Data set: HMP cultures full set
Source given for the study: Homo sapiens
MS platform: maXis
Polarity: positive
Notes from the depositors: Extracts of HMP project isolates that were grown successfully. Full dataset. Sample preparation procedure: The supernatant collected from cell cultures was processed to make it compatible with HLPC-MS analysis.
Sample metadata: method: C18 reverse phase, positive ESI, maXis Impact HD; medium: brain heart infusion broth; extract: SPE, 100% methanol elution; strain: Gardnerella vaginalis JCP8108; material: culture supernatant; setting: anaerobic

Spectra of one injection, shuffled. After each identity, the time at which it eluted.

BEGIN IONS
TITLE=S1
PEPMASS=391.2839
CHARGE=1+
81.070 12 C6H9+
95.086 30 C7H11+
105.069 11
133.102 7 C10H13+
135.117 7 C10H15+
144.080 7
147.113 11
159.119 17
173.137 16
185.132 10 C14H17+
337.257 9
355.264 100 C24H35O2+ (2 H2O lost)
356.273 13 C24H36O2+•
357.268 7
373.271 63
374.275 11
389.225 17
391.284 20 C24H39O4+ precursor
END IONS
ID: The ion is C24H39O4+. Confidence 1.00. RT = 3.74 min

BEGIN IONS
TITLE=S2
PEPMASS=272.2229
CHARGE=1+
74.937 16
83.087 5 C6H11+ (C9H19NO3 lost)
85.101 11 C6H13+ (C9H17NO3 lost)
90.055 100 C3H8NO2+ (C12H22O lost)
91.060 6
95.087 10 C7H11+ (C8H19NO3 lost)
123.090 7
123.118 5 C9H15+ (C6H15NO3 lost)
156.094 9
183.176 15 C12H23O+ (C3H7NO2 lost)
191.085 5
212.870 7
231.080 8
231.141 8
245.080 6
257.143 9
270.055 6
272.225 12 C15H30NO3+ precursor
END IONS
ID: C15H30NO3+; most likely C15H29NO3 as [M+H]+. No structure assigned. Likely class: Carboxylic acids and derivatives. Confidence 0.94. RT = 4.56 min

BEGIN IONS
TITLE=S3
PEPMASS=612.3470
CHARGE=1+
86.060 4 C4H8NO+
86.096 14 C5H12N+
110.072 5 C5H8N3+
112.086 5 C5H10N3+
120.080 5
129.102 7 C6H13N2O+
143.084 6
143.118 8 C7H15N2O+
171.076 6 C7H11N2O3+
209.090 4
226.123 4 C15H16NO+
268.141 9
297.168 6
308.139 7
393.222 7
410.253 7
610.319 4
612.347 100 C26H46N9O8+ precursor
END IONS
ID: C26H46N9O8+; most likely C26H45N9O8 as [M+H]+. No structure assigned. Likely class: Polypeptides. Confidence 0.95. RT = 2.31 min

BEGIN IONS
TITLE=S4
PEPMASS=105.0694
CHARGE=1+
79.054 18 C6H7+ (C2H2 lost)
103.053 7
105.070 100 C8H9+ precursor
END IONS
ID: The ion is C8H9+. Confidence 1.00. RT = 8.42 min.
Ranked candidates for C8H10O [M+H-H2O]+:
1-Phenylethanol, CC(O)c1ccccc1, p=0.25
1-ethenylcyclohexa-2,4-dien-1-ol, C=CC1(O)C=CC=CC1, p=0.04
other, p=0.71

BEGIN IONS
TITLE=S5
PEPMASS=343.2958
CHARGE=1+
109.103 6
148.075 6 C9H10NO+ (C10H29NO2 lost)
171.050 6
183.167 6
184.181 6
196.089 8
211.143 9
212.169 7
227.031 6
228.106 6
240.232 100 C15H30NO+ (C4H9NO2 lost)
241.236 15
242.239 6
258.183 6
266.258 8
289.198 8
335.153 6
341.216 6
END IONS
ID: The ion is C19H39N2O3+. Confidence 0.99. RT = 3.55 min
